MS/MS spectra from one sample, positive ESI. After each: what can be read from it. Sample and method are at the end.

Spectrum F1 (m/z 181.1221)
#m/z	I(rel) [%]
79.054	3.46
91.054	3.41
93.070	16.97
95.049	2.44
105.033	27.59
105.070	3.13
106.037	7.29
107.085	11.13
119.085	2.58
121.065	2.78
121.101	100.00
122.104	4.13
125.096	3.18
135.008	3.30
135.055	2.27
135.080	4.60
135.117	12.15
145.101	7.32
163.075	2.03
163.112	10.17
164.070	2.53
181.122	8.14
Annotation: Composition C11H17O2+; not identified further. RT 2.7 min.
Assigned peaks: 181.122: C11H17O2+ (precursor) | 163.112: C11H15O+ (H2O lost) | 145.101: C11H13+ (2 H2O lost) | 135.117: C10H15+ (CH2O2 lost) | 135.080: C9H11O+ (C2H6O lost) | 121.101: C9H13+ (C2H4O2 lost) | 107.085: C8H11+ (C3H6O2 lost) | 93.070: C7H9+ (C4H8O2 lost)

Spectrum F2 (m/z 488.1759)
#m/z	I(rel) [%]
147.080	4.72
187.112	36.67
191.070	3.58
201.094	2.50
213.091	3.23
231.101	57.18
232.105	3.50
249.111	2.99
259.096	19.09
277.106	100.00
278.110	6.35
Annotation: Likely formula C21H26O12 ([M+NH4]+, ion C21H30NO12+). RT 2.8 min.
Assigned peaks: 277.106: C15H17O5+ | 259.096: C15H15O4+ | 231.101: C14H15O3+ | 187.112: C13H15O+ | 147.080: C10H11O+

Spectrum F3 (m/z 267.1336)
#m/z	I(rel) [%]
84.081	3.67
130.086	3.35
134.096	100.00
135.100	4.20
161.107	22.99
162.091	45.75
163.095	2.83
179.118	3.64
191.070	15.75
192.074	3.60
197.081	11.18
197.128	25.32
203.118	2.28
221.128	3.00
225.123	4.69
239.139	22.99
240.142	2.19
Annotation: Likely formula C13H18N2O4 ([M+H]+, ion C13H19N2O4+). Class: Carboxylic acids and derivatives. RT 3.0 min.
Assigned peaks: 239.139: C12H19N2O3+ (CO lost) | 225.123: C11H17N2O3+ (C2H2O lost) | 197.128: C10H17N2O2+ (C3H2O2 lost) | 197.081: C10H13O4+ (C3H6N2 lost) | 191.070: C11H11O3+ (C2H8N2O lost) | 162.091: C10H12NO+ | 161.107: C10H13N2+ | 134.096: C9H12N+
Chance of each structure for C13H18N2O4 [M+H]+: 0.19 CC(=O)NC(CCCCn1cccc1C=O)C(=O)O (in silico) | 0.81 not listed

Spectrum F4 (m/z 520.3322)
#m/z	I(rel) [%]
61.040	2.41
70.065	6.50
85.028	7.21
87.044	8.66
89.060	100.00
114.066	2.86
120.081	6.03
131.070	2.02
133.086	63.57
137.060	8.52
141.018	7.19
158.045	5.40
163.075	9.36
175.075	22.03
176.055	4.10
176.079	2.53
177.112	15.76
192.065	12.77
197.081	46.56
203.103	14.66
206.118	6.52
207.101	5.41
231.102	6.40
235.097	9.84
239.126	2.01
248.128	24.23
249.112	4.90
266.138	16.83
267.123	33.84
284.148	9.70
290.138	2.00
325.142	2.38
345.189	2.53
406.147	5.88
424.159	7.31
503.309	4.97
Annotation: Composition C22H50NO12+; not identified further. Class: Organooxygen compounds. RT 2.9 min.
Assigned peaks: 284.148: C14H22NO5+ | 267.123: C14H19O5+ | 266.138: C14H20NO4+ | 249.112: C14H17O4+ | 248.128: C14H18NO3+ | 235.097: C13H15O4+ | 231.102: C14H15O3+ | 207.101: C12H15O3+ | 206.118: C12H16NO2+ | 197.081: C10H13O4+ | 192.065: C10H10NO3+ | 177.112: C8H17O4+ | 176.055: C6H10NO5+ | 175.075: C11H11O2+ | 163.075: C10H11O2+ | 158.045: C6H8NO4+ | 141.018: C6H5O4+ | 137.060: C8H9O2+ | 133.086: C6H13O3+ | 89.060: C4H9O2+ | 87.044: C4H7O2+ | 85.028: C4H5O2+

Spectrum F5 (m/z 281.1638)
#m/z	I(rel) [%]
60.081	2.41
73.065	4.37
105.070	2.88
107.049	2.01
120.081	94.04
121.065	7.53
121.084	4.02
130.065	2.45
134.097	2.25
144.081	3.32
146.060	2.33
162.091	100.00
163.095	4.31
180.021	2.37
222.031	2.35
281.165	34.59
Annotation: Likely formula C18H20N2O ([M+H]+, ion C18H21N2O+). RT 2.7 min.
Assigned peaks: 281.165: C18H21N2O+ (precursor) | 162.091: C10H12NO+ | 121.065: C8H9O+ | 120.081: C8H10N+ | 73.065: C4H9O+

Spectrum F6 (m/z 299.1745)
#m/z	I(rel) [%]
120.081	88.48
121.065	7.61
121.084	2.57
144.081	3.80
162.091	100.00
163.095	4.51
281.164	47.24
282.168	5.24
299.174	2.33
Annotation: Composition C18H23N2O2+; not identified further. Class: Benzene and substituted derivatives. RT 2.7 min.
Assigned peaks: 299.174: C18H23N2O2+ (precursor) | 281.164: C18H21N2O+ (H2O lost) | 162.091: C10H12NO+ | 121.065: C8H9O+ | 120.081: C8H10N+

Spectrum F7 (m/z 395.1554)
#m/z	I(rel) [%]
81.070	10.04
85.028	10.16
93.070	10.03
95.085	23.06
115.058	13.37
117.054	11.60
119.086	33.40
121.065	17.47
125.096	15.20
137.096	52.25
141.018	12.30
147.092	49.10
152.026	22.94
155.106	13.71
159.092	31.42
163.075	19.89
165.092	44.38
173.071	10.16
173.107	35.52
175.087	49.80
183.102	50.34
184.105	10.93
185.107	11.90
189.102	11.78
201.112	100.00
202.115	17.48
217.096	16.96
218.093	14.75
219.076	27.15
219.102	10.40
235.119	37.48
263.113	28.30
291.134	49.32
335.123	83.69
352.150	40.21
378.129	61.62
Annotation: Precursor ion composition C17H23N4O7+; no structure assigned. RT 2.9 min.
Assigned peaks: 378.129: C17H20N3O7+ (NH3 lost) | 352.150: C16H22N3O6+ (HNCO lost) | 335.123: C16H19N2O6+ (CH4N2O lost) | 291.134: C15H19N2O4+ | 263.113: C12H15N4O3+ | 235.119: C11H15N4O2+ | 219.102: C13H15O3+ | 219.076: C11H11N2O3+ | 218.093: C11H12N3O2+ | 217.096: C12H13N2O2+ | 201.112: C10H17O4+ | 189.102: C11H13N2O+ | 183.102: C10H15O3+ | 175.087: C10H11N2O+ | 173.107: C11H13N2+ | 173.071: C10H9N2O+ | 165.092: C10H13O2+ | 163.075: C10H11O2+ | 159.092: C10H11N2+ | 155.106: C9H15O2+ | 147.092: C9H11N2+ | 141.018: C6H5O4+ | 137.096: C9H13O+ | 125.096: C8H13O+ | 121.065: C8H9O+ | 119.086: C9H11+ | 117.054: C5H9O3+ | 95.085: C7H11+ | 93.070: C7H9+ | 85.028: C4H5O2+ | 81.070: C6H9+

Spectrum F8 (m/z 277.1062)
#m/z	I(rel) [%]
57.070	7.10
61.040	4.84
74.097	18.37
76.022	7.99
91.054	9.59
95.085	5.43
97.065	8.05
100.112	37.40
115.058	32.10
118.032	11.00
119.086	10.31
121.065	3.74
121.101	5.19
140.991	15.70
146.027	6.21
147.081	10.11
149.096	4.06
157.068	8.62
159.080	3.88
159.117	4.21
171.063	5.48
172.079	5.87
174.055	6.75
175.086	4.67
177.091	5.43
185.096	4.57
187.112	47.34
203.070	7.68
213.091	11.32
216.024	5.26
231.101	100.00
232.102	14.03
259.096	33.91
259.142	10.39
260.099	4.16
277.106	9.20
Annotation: Composition C15H17O5+; not identified further. RT 2.9 min.
Assigned peaks: 277.106: C15H17O5+ (precursor) | 259.096: C15H15O4+ (H2O lost) | 231.101: C14H15O3+ (CH2O2 lost) | 213.091: C14H13O2+ (CH2O2 + H2O lost) | 203.070: C12H11O3+ (C3H6O2 lost) | 187.112: C13H15O+ (C2H2O4 lost) | 185.096: C13H13O+ (C2H4O4 lost) | 177.091: C11H13O2+ | 159.117: C12H15+ | 149.096: C10H13O+ | 147.081: C10H11O+ | 121.101: C9H13+ | 119.086: C9H11+ | 97.065: C6H9O+ | 95.085: C7H11+ | 91.054: C7H7+ | 57.070: C4H9+

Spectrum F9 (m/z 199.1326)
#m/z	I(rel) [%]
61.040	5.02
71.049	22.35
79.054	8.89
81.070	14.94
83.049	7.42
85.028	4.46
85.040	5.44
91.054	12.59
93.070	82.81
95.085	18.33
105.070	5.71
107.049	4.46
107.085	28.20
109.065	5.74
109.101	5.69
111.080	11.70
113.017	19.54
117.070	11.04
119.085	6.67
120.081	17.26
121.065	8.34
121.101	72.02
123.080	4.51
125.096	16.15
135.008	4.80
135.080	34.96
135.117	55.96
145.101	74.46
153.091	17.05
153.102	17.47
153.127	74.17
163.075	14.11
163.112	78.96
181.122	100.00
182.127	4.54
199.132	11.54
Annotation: The ion is best explained as C11H19O3+. RT 2.7 min.
Assigned peaks: 199.132: C11H19O3+ (precursor) | 181.122: C11H17O2+ (H2O lost) | 163.112: C11H15O+ (2 H2O lost) | 153.127: C10H17O+ (CH2O2 lost) | 153.091: C9H13O2+ (C2H6O lost) | 145.101: C11H13+ (3 H2O lost) | 135.117: C10H15+ (CH2O2 + H2O lost) | 135.080: C9H11O+ (C2H8O2 lost) | 125.096: C8H13O+ (C3H6O2 lost) | 123.080: C8H11O+ (C3H8O2 lost) | 121.101: C9H13+ (C2H6O3 lost) | 121.065: C8H9O+ (C3H10O2 lost) | 119.085: C9H11+ (C2H8O3 lost) | 117.070: C9H9+ (C2H10O3 lost) | 111.080: C7H11O+ (C4H8O2 lost) | 109.101: C8H13+ (C3H6O3 lost) | 109.065: C7H9O+ (C4H10O2 lost) | 107.085: C8H11+ (C3H8O3 lost) | 107.049: C7H7O+ (C4H12O2 lost) | 105.070: C8H9+ (C3H10O3 lost) | 95.085: C7H11+ | 93.070: C7H9+ | 91.054: C7H7+ | 85.028: C4H5O2+ | 83.049: C5H7O+ | 81.070: C6H9+ | 79.054: C6H7+ | 71.049: C4H7O+

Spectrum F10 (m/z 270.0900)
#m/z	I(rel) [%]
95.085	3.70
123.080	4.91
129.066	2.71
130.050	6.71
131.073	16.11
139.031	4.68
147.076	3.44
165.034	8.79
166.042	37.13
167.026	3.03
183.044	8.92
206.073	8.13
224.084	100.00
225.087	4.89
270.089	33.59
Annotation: Likely formula C13H16ClNO3 ([M+H]+, ion C13H17ClNO3+). RT 2.8 min.
Assigned peaks: 270.089: C13H17ClNO3+ (precursor) | 224.084: C12H15ClNO+ (CH2O2 lost) | 206.073: C12H13ClN+ (CH2O2 + H2O lost) | 166.042: C9H9ClN+ | 139.031: C8H8Cl+ | 131.073: C9H9N+• | 130.050: C5H8NO3+ | 123.080: C8H11O+
Chance of each structure for C13H16ClNO3 [M+H]+: 0.09 2-[[1-(4-chlorophenyl)-1-oxopropan-2-yl]amino]butanoic acid, CCC(NC(C)C(=O)c1ccc(Cl)cc1)C(=O)O | 0.05 CC(NC(C)(C)C(=O)O)C(=O)c1ccc(Cl)cc1 (in silico) | 0.05 CC(NC(C)(C)C(=O)O)C(=O)c1cccc(Cl)c1 (in silico) | 0.81 not listed

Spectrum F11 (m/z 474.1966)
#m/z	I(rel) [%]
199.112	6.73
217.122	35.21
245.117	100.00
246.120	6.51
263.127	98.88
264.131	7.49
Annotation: Likely formula C21H28O11 ([M+NH4]+, ion C21H32NO11+). RT 2.9 min.
Assigned peaks: 263.127: C15H19O4+ | 245.117: C15H17O3+ | 217.122: C14H17O2+ | 199.112: C14H15O+

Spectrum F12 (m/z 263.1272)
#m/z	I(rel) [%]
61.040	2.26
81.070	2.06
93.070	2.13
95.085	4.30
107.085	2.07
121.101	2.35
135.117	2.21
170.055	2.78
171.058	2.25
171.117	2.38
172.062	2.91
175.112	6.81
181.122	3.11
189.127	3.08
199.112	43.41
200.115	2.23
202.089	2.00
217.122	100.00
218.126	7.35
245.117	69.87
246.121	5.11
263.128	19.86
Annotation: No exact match. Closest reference: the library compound, CC(C(=O)O)=C1CCC2(C)CCC(O)C(C)C2C1=O ([M+H]+ 267.1591), shifted by -4.0313 (-H4). 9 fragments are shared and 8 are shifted. Ion C15H19O4+, neutral C15H18O4. Likely change: four fewer hydrogens (two more double bonds or rings). The formula is firmer than the structure. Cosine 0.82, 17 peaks. Co-elutes with F11, which gives this ion as a fragment: possibly formed in the source. RT 2.9 min.
Assigned peaks: 263.128: C15H19O4+ (precursor) | 245.117: C15H17O3+ (H2O lost) | 217.122: C14H17O2+ (CH2O2 lost) | 199.112: C14H15O+ (CH2O2 + H2O lost) | 189.127: C13H17O+ (C2H2O3 lost) | 175.112: C12H15O+ (C3H4O3 lost) | 171.117: C13H15+ (C2H4O4 lost) | 135.117: C10H15+ | 121.101: C9H13+ | 107.085: C8H11+ | 95.085: C7H11+ | 93.070: C7H9+ | 81.070: C6H9+

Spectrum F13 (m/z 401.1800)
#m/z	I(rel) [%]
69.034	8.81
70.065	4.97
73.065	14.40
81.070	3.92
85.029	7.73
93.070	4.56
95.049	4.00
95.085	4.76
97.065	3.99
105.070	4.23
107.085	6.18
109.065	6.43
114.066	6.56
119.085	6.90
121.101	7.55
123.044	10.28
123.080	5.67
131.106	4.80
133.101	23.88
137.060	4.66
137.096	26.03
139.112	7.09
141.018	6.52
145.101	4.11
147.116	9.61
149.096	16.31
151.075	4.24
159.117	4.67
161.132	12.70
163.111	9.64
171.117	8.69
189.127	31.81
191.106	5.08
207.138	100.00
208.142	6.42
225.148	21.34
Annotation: Likely formula C19H28O9 ([M+H]+, ion C19H29O9+). RT 2.8 min.
Assigned peaks: 225.148: C13H21O3+ | 207.138: C13H19O2+ | 191.106: C12H15O2+ | 189.127: C13H17O+ | 171.117: C13H15+ | 163.111: C11H15O+ | 161.132: C12H17+ | 159.117: C12H15+ | 151.075: C9H11O2+ | 149.096: C10H13O+ | 147.116: C11H15+ | 145.101: C11H13+ | 141.018: C6H5O4+ | 139.112: C9H15O+ | 137.096: C9H13O+ | 137.060: C8H9O2+ | 133.101: C10H13+ | 131.106: C7H15O2+ | 123.080: C8H11O+ | 123.044: C7H7O2+ | 121.101: C9H13+ | 119.085: C9H11+ | 109.065: C7H9O+ | 107.085: C8H11+ | 105.070: C8H9+ | 95.085: C7H11+ | 93.070: C7H9+ | 85.029: C4H5O2+ | 73.065: C4H9O+ | 69.034: C4H5O+

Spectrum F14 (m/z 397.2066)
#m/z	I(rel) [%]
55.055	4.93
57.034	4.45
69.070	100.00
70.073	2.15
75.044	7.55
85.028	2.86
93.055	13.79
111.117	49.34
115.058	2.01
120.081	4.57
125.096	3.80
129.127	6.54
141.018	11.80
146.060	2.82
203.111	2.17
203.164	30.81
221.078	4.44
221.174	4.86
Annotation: Likely formula C17H32O10 ([M+H]+, ion C17H33O10+). RT 2.8 min.
Assigned peaks: 221.174: C11H25O4+ | 203.164: C11H23O3+ | 141.018: C6H5O4+ | 129.127: C8H17O+ | 111.117: C8H15+ | 93.055: C3H9O3+ | 75.044: C3H7O2+ | 69.070: C5H9+ | 57.034: C3H5O+ | 55.055: C4H7+

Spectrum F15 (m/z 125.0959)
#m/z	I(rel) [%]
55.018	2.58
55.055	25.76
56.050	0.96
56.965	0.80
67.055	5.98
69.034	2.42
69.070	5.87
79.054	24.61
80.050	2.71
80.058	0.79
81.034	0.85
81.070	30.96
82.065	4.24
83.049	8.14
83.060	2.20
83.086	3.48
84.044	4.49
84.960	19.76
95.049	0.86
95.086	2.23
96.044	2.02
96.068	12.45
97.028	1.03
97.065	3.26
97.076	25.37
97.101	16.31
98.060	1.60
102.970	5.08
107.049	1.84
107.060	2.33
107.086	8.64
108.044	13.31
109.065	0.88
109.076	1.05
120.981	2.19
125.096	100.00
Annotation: Composition C8H13O+; not identified further. RT 2.7 min.
Assigned peaks: 125.096: C8H13O+ (precursor) | 107.086: C8H11+ (H2O lost) | 97.101: C7H13+ (CO lost) | 97.065: C6H9O+ (C2H4 lost) | 95.086: C7H11+ (CH2O lost) | 83.086: C6H11+ (C2H2O lost) | 83.049: C5H7O+ (C3H6 lost) | 81.070: C6H9+ (C2H4O lost) | 79.054: C6H7+ (C2H6O lost) | 69.070: C5H9+ (C3H4O lost) | 69.034: C4H5O+ (C4H8 lost) | 67.055: C5H7+ (C3H6O lost) | 55.055: C4H7+ (C4H6O lost) | 55.018: C3H3O+ (C5H10 lost)

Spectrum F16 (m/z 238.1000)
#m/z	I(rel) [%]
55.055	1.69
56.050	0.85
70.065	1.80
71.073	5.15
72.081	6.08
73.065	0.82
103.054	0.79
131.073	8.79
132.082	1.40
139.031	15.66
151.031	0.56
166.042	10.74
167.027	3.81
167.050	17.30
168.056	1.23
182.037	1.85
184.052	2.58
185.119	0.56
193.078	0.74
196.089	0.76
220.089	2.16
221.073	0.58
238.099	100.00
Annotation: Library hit: Radafaxine; C13H18ClNO2; [M+H-H2O]+; CC1NC(C)(C)COC1(O)c1cccc(Cl)c1. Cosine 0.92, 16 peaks. RT 2.7 min.
Assigned peaks: 238.099: C13H17ClNO+ (precursor) | 220.089: C13H15ClN+ (H2O lost) | 184.052: C9H11ClNO+ (C4H6 lost) | 182.037: C9H9ClNO+ (C4H8 lost) | 168.056: C9H11ClN+ (C4H6O lost) | 167.050: C9H10ClN+• | 166.042: C9H9ClN+ (C4H8O lost) | 139.031: C8H8Cl+ (C5H9NO lost) | 132.082: C9H10N+ | 131.073: C9H9N+• | 103.054: C8H7+ | 72.081: C4H10N+ | 70.065: C4H8N+ | 56.050: C3H6N+ | 55.055: C4H7+

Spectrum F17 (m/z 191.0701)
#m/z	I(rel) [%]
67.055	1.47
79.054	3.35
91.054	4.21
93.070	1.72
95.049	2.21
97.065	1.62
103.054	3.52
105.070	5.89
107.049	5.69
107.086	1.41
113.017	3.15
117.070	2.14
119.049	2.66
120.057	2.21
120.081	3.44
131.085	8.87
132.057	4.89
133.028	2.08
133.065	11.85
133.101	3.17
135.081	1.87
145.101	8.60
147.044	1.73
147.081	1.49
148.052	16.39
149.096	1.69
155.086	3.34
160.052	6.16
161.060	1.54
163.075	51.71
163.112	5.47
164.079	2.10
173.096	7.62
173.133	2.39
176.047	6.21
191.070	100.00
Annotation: Composition C11H11O3+; not identified further. RT 3.0 min.
Assigned peaks: 191.070: C11H11O3+ (precursor) | 176.047: C10H8O3+• | 163.075: C10H11O2+ (CO lost) | 160.052: C10H8O2+• | 148.052: C9H8O2+• | 133.065: C9H9O+ (C2H2O2 lost) | 133.028: C8H5O2+ (C3H6O lost) | 119.049: C8H7O+ (C3H4O2 lost) | 117.070: C9H9+ (C2H2O3 lost) | 107.049: C7H7O+ (C4H4O2 lost) | 105.070: C8H9+ (C3H2O3 lost) | 103.054: C8H7+ (C3H4O3 lost) | 95.049: C6H7O+ (C5H4O2 lost) | 91.054: C7H7+ | 79.054: C6H7+

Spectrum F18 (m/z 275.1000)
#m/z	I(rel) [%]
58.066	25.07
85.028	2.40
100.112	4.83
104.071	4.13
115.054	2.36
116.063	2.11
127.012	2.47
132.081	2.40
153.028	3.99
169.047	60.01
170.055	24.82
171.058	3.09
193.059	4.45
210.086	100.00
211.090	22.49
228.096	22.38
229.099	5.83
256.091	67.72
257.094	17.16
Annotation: Not annotated. RT 2.9 min.

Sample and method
Organism or sample type: Homo sapiens
Mass spectrometer: Q Exactive
Preparation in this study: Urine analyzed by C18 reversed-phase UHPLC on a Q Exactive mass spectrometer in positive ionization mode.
Method: C18 RP-UHPLC positive mode, Q Exactive
Material: urine
Clinical group: healthy
Title: SEED Grants - - Urine
Accession: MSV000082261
